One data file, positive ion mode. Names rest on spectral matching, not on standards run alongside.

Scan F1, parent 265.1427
95.0489:257[C6H7O+] 99.0441:320[C5H7O2+] 105.0699:243[C8H9+] 121.0647:240[C8H9O+] 135.0805:347[C9H11O+] 161.0961:263[C11H13O+] 175.0750:275[C11H11O2+] 187.1114:262[C13H15O+] 247.1322:334[C15H19O3+] 265.1425:999[C15H21O4+ (precursor)]
Result: Composition C15H21O4+; not identified further. Retention 43 s.

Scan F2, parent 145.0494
57.0337:238[C3H5O+] 69.0335:479[C4H5O+] 71.0491:351[C4H7O+] 83.0126:608[C4H3O2+] 85.0283:999[C4H5O2+] 99.0440:704[C5H7O2+] 121.9660:409 122.0191:256 127.0388:484[C6H7O3+] 145.0495:830[C6H9O4+ (precursor)]
Result: Composition C6H9O4+; not identified further. Retention 5 s.

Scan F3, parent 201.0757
81.0698:226[C6H9+] 95.0855:212[C7H11+] 113.0232:251[C5H5O3+] 141.0180:682[C6H5O4+] 141.0546:339[C7H9O3+] 155.9746:178 169.0493:999[C8H9O4+] 177.9564:230 183.0650:168[C9H11O4+] 187.0237:175
Result: Composition C9H13O5+; not identified further. Retention 8 s.

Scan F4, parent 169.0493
81.0698:73[C6H9+] 95.0854:86 109.0283:367[C6H5O2+] 109.0647:61 111.0439:88[C6H7O2+] 123.0803:66 126.0310:160[C6H6O3+•] 141.0544:999[C7H9O3+] 154.0258:69 169.0493:802[C8H9O4+ (precursor)]
Result: Ion C8H9O4+, likely [M+H]+ of C8H8O4; structure open. Retention 3 s.
Chance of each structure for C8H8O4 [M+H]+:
2,6-Dimethoxyquinone, COC1=CC(=O)C=C(OC)C1=O, p=30%
2,5-Dimethoxy-1,4-benzoquinone, COC1=CC(=O)C(OC)=CC1=O, p=17%
4,5-dimethoxycyclohexa-3,5-diene-1,2-dione, COC1=CC(=O)C(=O)C=C1OC, p=9%
3,5-dimethoxycyclohexa-3,5-diene-1,2-dione, COC1=CC(=O)C(=O)C(OC)=C1, p=5%
not listed, p=39%

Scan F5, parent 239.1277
57.0702:272[C4H9+] 71.0855:213[C5H11+] 81.0697:246[C6H9+] 89.0596:999[C4H9O2+] 95.0853:366[C7H11+] 109.1011:233[C8H13+] 126.9719:419 133.0857:481[C6H13O3+] 144.9825:312 153.0909:249[C9H13O2+]
Result: Ion C13H19O4+, likely [M+H]+ of C13H18O4; structure open. Retention 7 s.

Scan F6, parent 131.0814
85.0283:180[C4H5O2+] 85.0759:864[C4H9N2+] 86.0599:225[C4H8NO+] 87.0439:96[C4H7O2+] 88.0041:202 90.0548:442[C3H8NO2+] 97.0093:123 103.0541:297 114.0548:294[C5H8NO2+] 131.0811:999[C5H11N2O2+ (precursor)]
Result: Composition C5H11N2O2+; not identified further. Retention 5 s.

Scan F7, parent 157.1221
55.0545:574[C4H7+] 69.0699:999[C5H9+] 83.0854:662[C6H11+] 93.0698:550[C7H9+] 95.0854:379[C7H11+] 97.0647:696[C6H9O+] 97.1011:409[C7H13+] 111.0802:541[C7H11O+] 125.0024:544 139.0752:514
Result: Ion C9H17O2+, likely [M+H]+ of C9H16O2; structure open. Likely class: Lactones. Retention 6 s.
Chance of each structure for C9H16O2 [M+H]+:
Hept-trans-2-en-1-yl acetate, CCCCC=CCOC(C)=O, p=7%
hex-2-en-1-yl propanoate, CCCC=CCOC(=O)CC, p=6%
Delta-nonalactone, CCCCC1CCCC(=O)O1, p=4%
Allyl hexanoate, C=CCOC(=O)CCCCC, p=3%
not listed, p=80%

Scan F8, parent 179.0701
55.0181:169[C3H3O+] 73.0283:292[C3H5O2+] 95.0602:160 105.0334:999[C7H5O+] 119.0490:393[C8H7O+] 137.0820:851 147.0438:824[C9H7O2+] 151.0752:141[C9H11O2+] 161.0595:289[C10H9O2+] 179.0694:479[C10H11O3+ (precursor)]
Result: Composition C10H11O3+; not identified further. Retention 5 s.

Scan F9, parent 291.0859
73.0105:35 123.0439:498[C7H7O2+] 139.0388:999[C7H7O3+] 140.0421:41 145.0316:91 147.0439:174[C9H7O2+] 161.0594:42[C10H9O2+] 165.0545:149[C9H9O3+] 207.0649:106[C11H11O4+] 291.0851:68[C15H15O6+ (precursor)]
Result: [M+H]+ of epicatechin (C15H14O6); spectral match. Oc1cc(O)c2c(c1)OC(c1ccc(O)c(O)c1)C(O)C2 Could also be 3`,4,4`,5,7-Pentahydroxyflavan (Oc1cc(O)c2c(c1)OC(c1ccc(O)c(O)c1)CC2O). Belongs to Phenylpropanoids and polyketides / Flavonoids. Retention 32 s.

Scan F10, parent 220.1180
60.0446:497[C2H6NO+] 87.0439:406[C4H7O2+] 90.0548:739[C3H8NO2+] 113.0595:323[C6H9O2+] 132.1018:406[C6H14NO2+] 174.0773:296 174.9845:279 185.0805:690[C9H13O4+] 202.1074:308[C9H16NO4+] 220.1178:999[C9H18NO5+ (precursor)]
Result: Composition C9H18NO5+; not identified further. Retention 33 s.

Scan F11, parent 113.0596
57.0338:56[C3H5O+] 67.0543:149[C5H7+] 69.0335:625[C4H5O+] 71.0491:69[C4H7O+] 72.9371:117 86.0599:43 90.9476:66 95.0490:90[C6H7O+] 95.0854:73 113.0595:999[C6H9O2+ (precursor)]
Result: Composition C6H9O2+; not identified further. Retention 3 s.
Chance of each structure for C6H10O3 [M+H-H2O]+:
(Hydroxyethyl)methacrylate, C=C(C)C(=O)OCCO, p=14%
not listed, p=86%

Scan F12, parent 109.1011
53.0389:204[C4H5+] 55.0545:66[C4H7+] 67.0543:983[C5H7+] 67.9349:80 79.0542:206[C6H7+] 80.0575:52 81.0334:617 81.0698:495[C6H9+] 87.0039:139 109.1011:999[C8H13+ (precursor)]
Result: Composition C8H13+; not identified further. Retention 5 s.

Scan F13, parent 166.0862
74.0236:36 84.9596:259 102.9701:66 105.0334:38 118.0861:40 120.0806:999[C8H10N+] 121.0840:64 131.0490:34 138.0340:37 166.0860:102[C9H12NO2+ (precursor)]
Result: Composition C9H12NO2+; not identified further. Likely class: Carboxylic acids and derivatives. Retention 21 s.

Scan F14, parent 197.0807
81.0698:524[C6H9+] 95.0491:340[C6H7O+] 95.0853:625[C7H11+] 109.0647:603[C7H9O+] 109.1011:455[C8H13+] 125.0596:410[C7H9O2+] 137.0596:808[C8H9O2+] 151.0388:999[C8H7O3+] 179.0701:573[C10H11O3+] 197.0803:520[C10H13O4+ (precursor)]
Result: Ion C10H13O4+, likely [M+H]+ of C10H12O4; structure open. Retention 6 s.

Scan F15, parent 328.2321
89.0596:999[C4H9O2+] 120.0806:314 132.0805:275 133.0860:601[C6H13O3+] 166.0861:265[C9H12NO2+] 207.0312:551 264.1230:322 283.1750:577[C12H27O7+] 292.1179:528 310.1280:866
Result: Composition C14H34NO7+; not identified further. Likely class: Organooxygen compounds. Retention 27 s.

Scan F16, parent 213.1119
57.0701:569[C4H9+] 69.0699:740[C5H9+] 83.0854:717[C6H11+] 88.0756:852 95.0854:538[C7H11+] 97.1010:482[C7H13+] 153.0545:691[C8H9O3+] 153.0909:999[C9H13O2+] 167.0701:745[C9H11O3+] 195.1015:559[C11H15O3+]
Result: Ion C11H17O4+, likely [M+H]+ of C11H16O4; structure open. Retention 8 s.

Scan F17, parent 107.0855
53.0389:79[C4H5+] 65.0386:71[C5H5+] 67.0542:53[C5H7+] 79.0542:990[C6H7+] 80.0494:142 80.0575:54 91.0541:738[C7H7+] 95.0490:152 105.0698:336 107.0854:999[C8H11+ (precursor)]
Result: Composition C8H11+; not identified further. May be an in-source fragment. Retention 39 s.

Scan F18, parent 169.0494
109.0283:364[C6H5O2+] 109.0647:137 123.0803:202 126.0310:138[C6H6O3+•] 128.9506:183 141.0544:999[C7H9O3+] 142.9817:136 146.9611:238 151.0752:119 169.0493:906[C8H9O4+ (precursor)]
Result: Ion C8H9O4+, likely [M+H]+ of C8H8O4; structure open. Retention 35 s.
Chance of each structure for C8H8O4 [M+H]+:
2,6-Dimethoxyquinone, COC1=CC(=O)C=C(OC)C1=O, p=18%
2,5-Dimethoxy-1,4-benzoquinone, COC1=CC(=O)C(OC)=CC1=O, p=14%
4,5-dimethoxycyclohexa-3,5-diene-1,2-dione, COC1=CC(=O)C(=O)C=C1OC, p=5%
3,5-dimethoxycyclohexa-3,5-diene-1,2-dione, COC1=CC(=O)C(=O)C(OC)=C1, p=4%
not listed, p=59%

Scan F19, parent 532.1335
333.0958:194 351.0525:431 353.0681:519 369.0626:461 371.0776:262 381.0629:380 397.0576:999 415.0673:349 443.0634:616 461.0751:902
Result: No annotation. Retention 34 s.

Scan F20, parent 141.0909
67.0543:55[C5H7+] 81.0698:75[C6H9+] 95.0490:99[C6H7O+] 95.0854:183[C7H11+] 97.0647:999[C6H9O+] 109.0283:75 113.9636:122 123.0802:69[C8H11O+] 131.9740:87 141.0909:126[C8H13O2+ (precursor)]
Result: Composition C8H13O2+; not identified further. Retention 29 s.

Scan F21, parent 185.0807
69.0699:203[C5H9+] 117.9796:286 125.0596:379[C7H9O2+] 132.9666:221 153.0181:270 153.0544:999[C8H9O3+] 154.0624:251[C8H10O3+•] 157.0494:194[C7H9O4+] 170.0571:392[C8H10O4+•] 185.0806:532[C9H13O4+ (precursor)]
Result: Ion C9H13O4+, likely [M+H]+ of C9H12O4; structure open. Likely class: Phenols. Retention 4 s.

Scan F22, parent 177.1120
58.0653:67 81.0698:67[C6H9+] 95.0854:78[C7H11+] 97.0647:892[C6H9O+] 119.0490:143 123.0803:117[C8H11O+] 128.9506:46 141.0908:999[C8H13O2+] 142.0943:65 146.9610:63
Result: Ion C8H17O4+, likely [M+H]+ of C8H16O4; structure open. Retention 41 s.
Chance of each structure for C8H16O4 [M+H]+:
CC(O)C1(O)CCC(O)OC1C (in silico), p=18%
2,3-Dihydropyrenophorolic acid, CC(O)CCC(O)CCC(=O)O, p=4%
not listed, p=78%

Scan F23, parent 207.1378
71.0491:386[C4H7O+] 95.0854:377[C7H11+] 107.0853:315[C8H11+] 109.0647:237[C7H9O+] 123.0801:313[C8H11O+] 137.0961:572[C9H13O+] 149.0959:666[C10H13O+] 161.0592:240 189.1272:246[C13H17O+] 207.1376:999[C13H19O2+ (precursor)]
Result: Composition C13H19O2+; not identified further. Retention 6 s.

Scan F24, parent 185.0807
84.9596:261 102.9702:70 125.0595:434[C7H9O2+] 139.0753:93[C8H11O2+] 141.0546:69[C7H9O3+] 143.9966:86 153.0544:999[C8H9O3+] 154.0623:278[C8H10O3+•] 167.1063:76 185.0805:533[C9H13O4+ (precursor)]
Result: Composition C9H13O4+; not identified further. Retention 32 s.

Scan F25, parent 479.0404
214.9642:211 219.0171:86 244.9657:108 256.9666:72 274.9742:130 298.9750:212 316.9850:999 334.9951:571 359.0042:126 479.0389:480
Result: No annotation. Retention 21 s.

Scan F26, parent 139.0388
65.0387:211[C5H5+] 68.9972:86[C3HO2+] 83.0490:183[C5H7O+] 93.0698:107 95.0490:78[C6H7O+] 97.0647:144 111.0439:999[C6H7O2+] 116.9722:75 121.0284:103[C7H5O2+] 139.0389:420[C7H7O3+ (precursor)]
Result: Composition C7H7O3+; not identified further. Retention 4 s.

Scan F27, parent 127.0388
69.0335:150[C4H5O+] 71.0491:121[C4H7O+] 81.0334:276[C5H5O+] 81.0698:256 83.0490:146[C5H7O+] 99.0439:232[C5H7O2+] 109.0283:357[C6H5O2+] 109.0647:100 109.1011:102 127.0388:999[C6H7O3+ (precursor)]
Result: Composition C6H7O3+; not identified further. Retention 4 s.

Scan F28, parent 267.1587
57.0701:351[C4H9+] 69.0699:276[C5H9+] 73.0284:936[C3H5O2+] 81.0700:304[C6H9+] 89.0596:999 95.0855:451[C7H11+] 99.0441:319[C5H7O2+] 133.0858:468 209.1169:516[C12H17O3+] 249.1488:375[C15H21O3+]
Result: Composition C15H23O4+; not identified further. Retention 7 s.

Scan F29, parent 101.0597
55.0181:121[C3H3O+] 55.0545:999[C4H7+] 56.0497:197 59.0494:295[C3H7O+] 59.0606:279 60.0446:78 72.0443:114 74.0599:69 83.0490:565[C5H7O+] 101.0597:378[C5H9O2+ (precursor)]
Result: Ion C5H9O2+, likely [M+H]+ of C5H8O2; structure open. Retention 11 s.
Chance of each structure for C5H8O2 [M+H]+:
5-valerolactone, O=C1CCCCO1, p=24%
pent-2-enoic acid, CCC=CC(=O)O, p=11%
4-ethyloxetan-2-one, CCC1CC(=O)O1, p=3%
Cyclobutanecarboxylic acid, O=C(O)C1CCC1, p=3%
not listed, p=59%

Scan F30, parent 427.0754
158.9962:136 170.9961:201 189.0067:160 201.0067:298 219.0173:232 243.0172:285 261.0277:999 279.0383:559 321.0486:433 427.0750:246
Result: Unknown. Retention 16 s.

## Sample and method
Source given for the study: built environment
Acquired on: Q Exactive
Setting: office building
Method: C18 positive ESI Q Exactive Plus
Material: vinyl surface swab
Extract: 50% ethanol
Surface location: floor_addIfOfficeOrLab
Dataset: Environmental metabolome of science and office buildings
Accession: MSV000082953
